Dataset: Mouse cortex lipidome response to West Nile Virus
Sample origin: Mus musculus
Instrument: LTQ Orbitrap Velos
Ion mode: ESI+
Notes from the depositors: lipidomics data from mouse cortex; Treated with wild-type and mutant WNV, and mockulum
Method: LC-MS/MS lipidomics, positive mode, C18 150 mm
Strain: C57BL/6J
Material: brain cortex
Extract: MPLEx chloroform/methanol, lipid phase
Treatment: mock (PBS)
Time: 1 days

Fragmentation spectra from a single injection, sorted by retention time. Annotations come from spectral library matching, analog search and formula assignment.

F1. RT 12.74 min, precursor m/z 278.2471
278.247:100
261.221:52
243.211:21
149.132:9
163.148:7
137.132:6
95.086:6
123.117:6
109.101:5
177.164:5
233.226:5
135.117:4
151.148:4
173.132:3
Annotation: The ion is C18H32NO+. Estimated probability 0.98.
Peak formulas, by exact mass: m/z 95.086 C7H11+ loss of C11H21NO; m/z 109.101 C8H13+ loss of C10H19NO; m/z 123.117 C9H15+ loss of C9H17NO; m/z 135.117 C10H15+ loss of C8H17NO; m/z 137.132 C10H17+ loss of C8H15NO; m/z 149.132 C11H17+ loss of C7H15NO; m/z 151.148 C11H19+ loss of C7H13NO; m/z 163.148 C12H19+ loss of C6H13NO; m/z 177.164 C13H21+ loss of C5H11NO; m/z 233.226 C17H29+ loss of CH3NO; m/z 243.211 C18H27+ loss of H2O + NH3; m/z 261.221 C18H29O+ loss of NH3; m/z 278.247 C18H32NO+ precursor

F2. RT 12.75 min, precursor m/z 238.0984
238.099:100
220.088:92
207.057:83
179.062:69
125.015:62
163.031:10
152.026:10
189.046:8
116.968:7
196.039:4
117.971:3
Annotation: Ketamine, C13H16ClNO, [M+H]+, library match (level 2). SMILES CNC1(c2ccccc2Cl)CCCCC1=O. (Benzene and substituted derivatives).
Peak formulas, by exact mass: m/z 125.015 C7H6Cl+ chlorobenzyl; m/z 152.026 C8H7ClN+ loss of C5H10O; m/z 163.031 C10H8Cl+ loss of C3H9NO; m/z 179.062 C11H12Cl+ loss of C2H5NO; m/z 189.046 C12H10Cl+ loss of CH7NO; m/z 207.057 C12H12ClO+ loss of CH5N; m/z 220.088 C13H15ClN+ loss of H2O; m/z 238.099 C13H17ClNO+ precursor

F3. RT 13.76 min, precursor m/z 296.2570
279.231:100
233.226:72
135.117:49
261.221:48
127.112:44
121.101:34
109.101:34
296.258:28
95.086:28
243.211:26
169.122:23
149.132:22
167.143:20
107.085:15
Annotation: The ion is C18H34NO2+. Estimated probability 1.00.
Peak formulas, by exact mass: m/z 95.086 C7H11+; m/z 107.085 C8H11+ loss of C10H23NO2; m/z 109.101 C8H13+ loss of C10H21NO2; m/z 121.101 C9H13+ loss of C9H21NO2; m/z 127.112 C8H15O+ loss of C10H19NO; m/z 135.117 C10H15+ loss of C8H19NO2; m/z 149.132 C11H17+ loss of C7H17NO2; m/z 167.143 C11H19O+ loss of C7H15NO; m/z 169.122 C10H17O2+ loss of C8H17N; m/z 233.226 C17H29+ loss of CH5NO2; m/z 243.211 C18H27+ loss of 2 H2O + NH3; m/z 261.221 C18H29O+ loss of H2O + NH3; m/z 279.231 C18H31O2+ loss of NH3; m/z 296.258 C18H34NO2+ precursor

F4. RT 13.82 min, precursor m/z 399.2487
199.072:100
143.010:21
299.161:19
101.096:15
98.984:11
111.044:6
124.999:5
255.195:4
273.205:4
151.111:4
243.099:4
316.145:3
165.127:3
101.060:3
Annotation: C18H39O7P, [M+H]+: Tri(butoxyethyl)phosphate or an isomer (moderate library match). CCCCOCCOP(=O)(OCCOCCCC)OCCOCCCC. Compound class: Organic phosphoric acids and derivatives.
Peak formulas, by exact mass: m/z 98.984 H4O4P+; m/z 101.096 C6H13O+; m/z 124.999 C2H6O4P+; m/z 143.010 C2H8O5P+; m/z 199.072 C6H16O5P+; m/z 243.099 C8H20O6P+ loss of C10H20O; m/z 299.161 C12H28O6P+ loss of C6H12O

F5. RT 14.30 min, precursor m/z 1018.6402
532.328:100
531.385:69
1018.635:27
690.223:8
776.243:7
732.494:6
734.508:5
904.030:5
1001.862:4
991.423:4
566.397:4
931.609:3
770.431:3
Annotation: Not annotated.

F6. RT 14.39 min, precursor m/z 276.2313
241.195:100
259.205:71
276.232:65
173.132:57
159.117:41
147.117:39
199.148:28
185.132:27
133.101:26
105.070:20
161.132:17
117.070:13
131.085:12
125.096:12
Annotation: The ion is C18H30NO+. Estimated probability 0.99.
Peak formulas, by exact mass: m/z 105.070 C8H9+ loss of C10H21NO; m/z 117.070 C9H9+ loss of C9H21NO; m/z 125.096 C8H13O+ loss of C10H17N; m/z 131.085 C10H11+ loss of C8H19NO; m/z 133.101 C10H13+ loss of C8H17NO; m/z 147.117 C11H15+ loss of C7H15NO; m/z 159.117 C12H15+ loss of C6H15NO; m/z 161.132 C12H17+ loss of C6H13NO; m/z 173.132 C13H17+ loss of C5H13NO; m/z 199.148 C15H19+ loss of C3H11NO; m/z 241.195 C18H25+ loss of H2O + NH3; m/z 259.205 C18H27O+ loss of NH3; m/z 276.232 C18H30NO+ precursor

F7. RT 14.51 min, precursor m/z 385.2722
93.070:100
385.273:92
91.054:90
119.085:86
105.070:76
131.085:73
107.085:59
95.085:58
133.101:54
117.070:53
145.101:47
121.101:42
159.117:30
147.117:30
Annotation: The ion is C25H37O3+. Estimated probability 1.00.
Peak formulas, by exact mass: m/z 91.054 C7H7+; m/z 93.070 C7H9+; m/z 95.085 C7H11+; m/z 105.070 C8H9+; m/z 107.085 C8H11+; m/z 117.070 C9H9+; m/z 119.085 C9H11+; m/z 121.101 C9H13+; m/z 131.085 C10H11+; m/z 133.101 C10H13+; m/z 145.101 C11H13+; m/z 147.117 C11H15+; m/z 159.117 C12H15+; m/z 385.273 C25H37O3+ precursor

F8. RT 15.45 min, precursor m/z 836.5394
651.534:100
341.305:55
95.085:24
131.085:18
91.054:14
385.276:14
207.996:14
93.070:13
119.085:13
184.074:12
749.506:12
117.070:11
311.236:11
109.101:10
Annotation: PS 40:6, C46H78NO10P, [M+H]+; phosphatidylserine by its class-specific fragments. Only the total of carbons and double bonds is known.
Peak formulas, by exact mass: m/z 91.054 C7H7+; m/z 93.070 C7H9+; m/z 95.085 C7H11+; m/z 109.101 C8H13+; m/z 117.070 C9H9+; m/z 119.085 C9H11+; m/z 131.085 C10H11+; m/z 311.236 C22H31O+; m/z 341.305 C21H41O3+; m/z 385.276 C28H35N+•

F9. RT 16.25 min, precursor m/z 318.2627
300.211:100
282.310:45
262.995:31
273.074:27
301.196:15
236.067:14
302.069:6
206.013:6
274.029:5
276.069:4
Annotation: Unassigned.

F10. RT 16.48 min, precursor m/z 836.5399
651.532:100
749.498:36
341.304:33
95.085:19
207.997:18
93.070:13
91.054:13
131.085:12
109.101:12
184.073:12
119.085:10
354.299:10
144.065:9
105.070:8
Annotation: [M+H]+ of PS 40:6, C46H78NO10P (rule-based lipid annotation).
Peak formulas, by exact mass: m/z 91.054 C7H7+; m/z 93.070 C7H9+; m/z 95.085 C7H11+; m/z 105.070 C8H9+; m/z 109.101 C8H13+; m/z 119.085 C9H11+; m/z 131.085 C10H11+; m/z 144.065 C6H10NO3+; m/z 341.304 C21H41O3+; m/z 354.299 C21H40NO3+

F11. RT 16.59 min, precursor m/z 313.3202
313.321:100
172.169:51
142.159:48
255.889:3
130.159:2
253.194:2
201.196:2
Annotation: Likely formula C19H40N2O ([M+H]+, ion C19H41N2O+). Likely class: Carboxylic acids and derivatives. Estimated probability 0.99.
Peak formulas, by exact mass: m/z 130.159 C8H20N+ loss of C11H21NO; m/z 142.159 C9H20N+ loss of C10H21NO; m/z 172.169 C10H22NO+ loss of C9H19N; m/z 313.321 C19H41N2O+ precursor
Possible structures for C19H40N2O [M+H]+ (probability): CCCCCCCCNCCC(=O)NCCCCCCCC (in silico) 0.10; other 0.90

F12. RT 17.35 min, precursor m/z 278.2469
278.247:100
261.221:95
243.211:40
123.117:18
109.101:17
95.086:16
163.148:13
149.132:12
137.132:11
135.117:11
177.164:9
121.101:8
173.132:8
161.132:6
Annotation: The ion is C18H32NO+. Estimated probability 0.98.
Peak formulas, by exact mass: m/z 95.086 C7H11+ loss of C11H21NO; m/z 109.101 C8H13+ loss of C10H19NO; m/z 121.101 C9H13+ loss of C9H19NO; m/z 123.117 C9H15+ loss of C9H17NO; m/z 135.117 C10H15+ loss of C8H17NO; m/z 137.132 C10H17+ loss of C8H15NO; m/z 149.132 C11H17+ loss of C7H15NO; m/z 161.132 C12H17+ loss of C6H15NO; m/z 163.148 C12H19+ loss of C6H13NO; m/z 177.164 C13H21+ loss of C5H11NO; m/z 243.211 C18H27+ loss of H2O + NH3; m/z 261.221 C18H29O+ loss of NH3; m/z 278.247 C18H32NO+ precursor

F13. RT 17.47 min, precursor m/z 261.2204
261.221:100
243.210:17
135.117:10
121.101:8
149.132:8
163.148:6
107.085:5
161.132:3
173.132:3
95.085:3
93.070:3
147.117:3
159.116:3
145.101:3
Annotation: The ion is C18H29O+. Likely class: Fatty Acyls. Estimated probability 1.00.
Peak formulas, by exact mass: m/z 93.070 C7H9+ loss of C11H20O; m/z 95.085 C7H11+ loss of C11H18O; m/z 107.085 C8H11+ loss of C10H18O; m/z 121.101 C9H13+ loss of C9H16O; m/z 135.117 C10H15+ loss of C8H14O; m/z 145.101 C11H13+ loss of C7H16O; m/z 147.117 C11H15+ loss of C7H14O; m/z 149.132 C11H17+ loss of C7H12O; m/z 159.116 C12H15+ loss of C6H14O; m/z 161.132 C12H17+ loss of C6H12O; m/z 163.148 C12H19+ loss of C6H10O; m/z 173.132 C13H17+ loss of C5H12O; m/z 243.210 C18H27+ loss of H2O; m/z 261.221 C18H29O+ precursor

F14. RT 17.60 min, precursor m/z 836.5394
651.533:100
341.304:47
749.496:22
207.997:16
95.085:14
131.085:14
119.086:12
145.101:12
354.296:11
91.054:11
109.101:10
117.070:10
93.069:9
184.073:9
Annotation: Lipid: PS 40:6 (C46H78NO10P, [M+H]+).
Peak formulas, by exact mass: m/z 91.054 C7H7+; m/z 93.069 C7H9+; m/z 95.085 C7H11+; m/z 109.101 C8H13+; m/z 117.070 C9H9+; m/z 119.086 C9H11+; m/z 131.085 C10H11+; m/z 145.101 C11H13+; m/z 341.304 C21H41O3+

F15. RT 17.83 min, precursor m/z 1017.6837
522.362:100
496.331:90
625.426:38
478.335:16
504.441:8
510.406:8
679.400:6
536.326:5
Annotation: No confident match or formula.

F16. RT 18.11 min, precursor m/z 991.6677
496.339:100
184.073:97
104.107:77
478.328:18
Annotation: The ion is C48H101N2O14P2+. Likely class: Glycerophospholipids. Estimated probability 0.99.
Peak formulas, by exact mass: m/z 104.107 C5H14NO+; m/z 184.073 C5H15NO4P+

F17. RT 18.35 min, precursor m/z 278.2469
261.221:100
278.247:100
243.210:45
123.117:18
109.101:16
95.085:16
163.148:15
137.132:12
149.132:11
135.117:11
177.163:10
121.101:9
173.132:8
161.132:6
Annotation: The ion is C18H32NO+. Estimated probability 0.98.
Peak formulas, by exact mass: m/z 95.085 C7H11+ loss of C11H21NO; m/z 109.101 C8H13+ loss of C10H19NO; m/z 121.101 C9H13+ loss of C9H19NO; m/z 123.117 C9H15+ loss of C9H17NO; m/z 135.117 C10H15+ loss of C8H17NO; m/z 137.132 C10H17+ loss of C8H15NO; m/z 149.132 C11H17+ loss of C7H15NO; m/z 161.132 C12H17+ loss of C6H15NO; m/z 163.148 C12H19+ loss of C6H13NO; m/z 177.163 C13H21+ loss of C5H11NO; m/z 243.210 C18H27+ loss of H2O + NH3; m/z 261.221 C18H29O+ loss of NH3; m/z 278.247 C18H32NO+ precursor

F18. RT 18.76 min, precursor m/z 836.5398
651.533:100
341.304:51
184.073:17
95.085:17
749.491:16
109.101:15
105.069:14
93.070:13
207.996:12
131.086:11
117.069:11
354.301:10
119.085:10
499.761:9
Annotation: Fragments are those of a phosphatidylserine. Mass fits PS 40:6, C46H78NO10P, as [M+H]+. Only the total of carbons and double bonds is known.
Peak formulas, by exact mass: m/z 93.070 C7H9+; m/z 95.085 C7H11+; m/z 105.069 C8H9+; m/z 109.101 C8H13+; m/z 117.069 C9H9+; m/z 119.085 C9H11+; m/z 131.086 C10H11+; m/z 341.304 C21H41O3+; m/z 354.301 C21H40NO3+

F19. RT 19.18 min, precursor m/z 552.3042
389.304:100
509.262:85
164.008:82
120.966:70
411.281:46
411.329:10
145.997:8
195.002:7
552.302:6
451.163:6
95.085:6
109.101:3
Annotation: [M+Na]+ of LPE 22:4, C27H48NO7P. Estimated probability 0.92.
Peak formulas, by exact mass: m/z 95.085 C7H11+; m/z 145.997 C2H6NNaO3P+; m/z 164.008 C2H8NNaO4P+; m/z 195.002 C3H9NaO6P+; m/z 509.262 C25H43NaO7P+ loss of C2H5N; m/z 552.302 C27H48NNaO7P+ precursor

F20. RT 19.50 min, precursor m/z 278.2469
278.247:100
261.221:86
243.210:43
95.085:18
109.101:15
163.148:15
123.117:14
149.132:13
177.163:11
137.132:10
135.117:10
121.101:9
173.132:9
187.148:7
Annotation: The ion is C18H32NO+. Estimated probability 0.98.
Peak formulas, by exact mass: m/z 95.085 C7H11+ loss of C11H21NO; m/z 109.101 C8H13+ loss of C10H19NO; m/z 121.101 C9H13+ loss of C9H19NO; m/z 123.117 C9H15+ loss of C9H17NO; m/z 135.117 C10H15+ loss of C8H17NO; m/z 137.132 C10H17+ loss of C8H15NO; m/z 149.132 C11H17+ loss of C7H15NO; m/z 163.148 C12H19+ loss of C6H13NO; m/z 177.163 C13H21+ loss of C5H11NO; m/z 243.210 C18H27+ loss of H2O + NH3; m/z 261.221 C18H29O+ loss of NH3; m/z 278.247 C18H32NO+ precursor

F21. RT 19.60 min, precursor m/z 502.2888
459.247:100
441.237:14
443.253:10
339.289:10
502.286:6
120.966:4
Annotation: Lipid LPE 18:1 (C23H46NO7P, [M+Na]+), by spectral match. (lysophosphatidylethanolamine).
Peak formulas, by exact mass: m/z 339.289 C21H39O3+ loss of C2H7NNaO4P; m/z 441.237 C21H39NaO6P+ loss of C2H7NO; m/z 459.247 C21H41NaO7P+ loss of C2H5N; m/z 502.286 C23H46NNaO7P+ precursor

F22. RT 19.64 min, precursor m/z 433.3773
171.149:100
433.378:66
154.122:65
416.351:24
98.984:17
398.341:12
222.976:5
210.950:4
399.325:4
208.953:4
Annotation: Best ion formula, uncertain: C27H49N2O2+. Estimated probability 0.89.
Peak formulas, by exact mass: m/z 154.122 C9H16NO+; m/z 171.149 C9H19N2O+; m/z 398.341 C27H44NO+ loss of H2O + NH3; m/z 416.351 C27H46NO2+ loss of NH3; m/z 433.378 C27H49N2O2+ precursor

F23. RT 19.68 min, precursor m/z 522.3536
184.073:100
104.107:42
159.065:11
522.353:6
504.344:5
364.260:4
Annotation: Fragments are those of a lysophosphatidylcholine. Mass fits LPC 18:1, C26H52NO7P, as [M+H]+.
Peak formulas, by exact mass: m/z 104.107 C5H14NO+; m/z 159.065 C7H11O4+; m/z 184.073 C5H15NO4P+; m/z 504.344 C26H51NO6P+ loss of H2O; m/z 522.353 C26H53NO7P+ precursor

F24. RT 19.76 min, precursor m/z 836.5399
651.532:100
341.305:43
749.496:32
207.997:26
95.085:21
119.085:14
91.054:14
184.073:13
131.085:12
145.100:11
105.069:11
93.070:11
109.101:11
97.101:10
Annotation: phosphatidylserine; PS 40:6; C46H78NO10P; [M+H]+.
Peak formulas, by exact mass: m/z 91.054 C7H7+; m/z 93.070 C7H9+; m/z 95.085 C7H11+; m/z 97.101 C7H13+; m/z 105.069 C8H9+; m/z 109.101 C8H13+; m/z 119.085 C9H11+; m/z 131.085 C10H11+; m/z 145.100 C11H13+; m/z 341.305 C21H41O3+

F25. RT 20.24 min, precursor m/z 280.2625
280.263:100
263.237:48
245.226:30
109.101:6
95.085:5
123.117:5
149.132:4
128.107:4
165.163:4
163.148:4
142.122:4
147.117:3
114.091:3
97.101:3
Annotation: The ion is C18H34NO+. Likely class: Fatty Acyls. Estimated probability 1.00.
Peak formulas, by exact mass: m/z 95.085 C7H11+ loss of C11H23NO; m/z 97.101 C7H13+ loss of C11H21NO; m/z 109.101 C8H13+ loss of C10H21NO; m/z 114.091 C6H12NO+ loss of C12H22; m/z 123.117 C9H15+ loss of C9H19NO; m/z 128.107 C7H14NO+ loss of C11H20; m/z 142.122 C8H16NO+ loss of C10H18; m/z 147.117 C11H15+ loss of C7H19NO; m/z 149.132 C11H17+ loss of C7H17NO; m/z 163.148 C12H19+ loss of C6H15NO; m/z 165.163 C12H21+ loss of C6H13NO; m/z 245.226 C18H29+ loss of H2O + NH3; m/z 263.237 C18H31O+ loss of NH3; m/z 280.263 C18H34NO+ precursor

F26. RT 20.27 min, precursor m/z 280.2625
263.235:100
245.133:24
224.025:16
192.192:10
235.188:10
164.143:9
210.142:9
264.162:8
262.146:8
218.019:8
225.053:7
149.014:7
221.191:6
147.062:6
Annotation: The ion is C18H34NO+. Estimated probability 0.91.
Peak formulas, by exact mass: m/z 164.143 C11H18N+ loss of C7H16O; m/z 221.191 C15H25O+ loss of C3H9N; m/z 263.235 C18H31O+ loss of NH3

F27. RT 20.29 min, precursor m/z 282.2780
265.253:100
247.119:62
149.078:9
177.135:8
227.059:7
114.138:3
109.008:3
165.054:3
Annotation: The ion is C18H36NO+. Estimated probability 0.93.
Peak formulas, by exact mass: m/z 265.253 C18H33O+ loss of NH3

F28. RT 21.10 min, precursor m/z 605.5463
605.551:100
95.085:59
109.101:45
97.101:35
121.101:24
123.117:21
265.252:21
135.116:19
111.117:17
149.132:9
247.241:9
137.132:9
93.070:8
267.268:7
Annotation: Likely formula C39H74O5 ([M+H-H2O]+, ion C39H73O4+). Likely class: Glycerolipids. Estimated probability 0.94.
Peak formulas, by exact mass: m/z 93.070 C7H9+; m/z 95.085 C7H11+; m/z 97.101 C7H13+; m/z 109.101 C8H13+; m/z 111.117 C8H15+; m/z 121.101 C9H13+; m/z 123.117 C9H15+; m/z 135.116 C10H15+; m/z 137.132 C10H17+; m/z 149.132 C11H17+; m/z 247.241 C18H31+; m/z 265.252 C18H33O+; m/z 267.268 C18H35O+; m/z 605.551 C39H73O4+ precursor

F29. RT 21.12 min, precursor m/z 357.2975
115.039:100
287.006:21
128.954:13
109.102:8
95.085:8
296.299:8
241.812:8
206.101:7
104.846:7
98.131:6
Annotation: Likely formula C21H40O4 ([M+H]+, ion C21H41O4+). Likely class: Fatty Acyls. Estimated probability 0.91.
Peak formulas, by exact mass: m/z 95.085 C7H11+; m/z 109.102 C8H13+; m/z 115.039 C5H7O3+

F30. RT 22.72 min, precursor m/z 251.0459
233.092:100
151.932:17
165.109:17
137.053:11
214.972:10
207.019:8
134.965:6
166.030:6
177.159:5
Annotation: Unassigned.

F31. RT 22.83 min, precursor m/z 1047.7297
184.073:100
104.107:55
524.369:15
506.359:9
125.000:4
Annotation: The ion is C52H109N2O14P2+. Likely class: Glycerophospholipids. Estimated probability 0.99.
Peak formulas, by exact mass: m/z 104.107 C5H14NO+; m/z 184.073 C5H15NO4P+

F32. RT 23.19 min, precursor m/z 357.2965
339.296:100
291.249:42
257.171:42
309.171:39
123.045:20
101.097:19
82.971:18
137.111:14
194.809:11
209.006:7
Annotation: Unknown.

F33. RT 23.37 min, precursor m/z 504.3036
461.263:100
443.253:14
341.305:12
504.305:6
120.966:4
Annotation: C23H48NO7P, seen as [M+Na]+: LPE 18:0. Class: lysophosphatidylethanolamine.
Peak formulas, by exact mass: m/z 341.305 C21H41O3+ loss of C2H7NNaO4P; m/z 443.253 C21H41NaO6P+ loss of C2H7NO; m/z 461.263 C21H43NaO7P+ loss of C2H5N; m/z 504.305 C23H48NNaO7P+ precursor
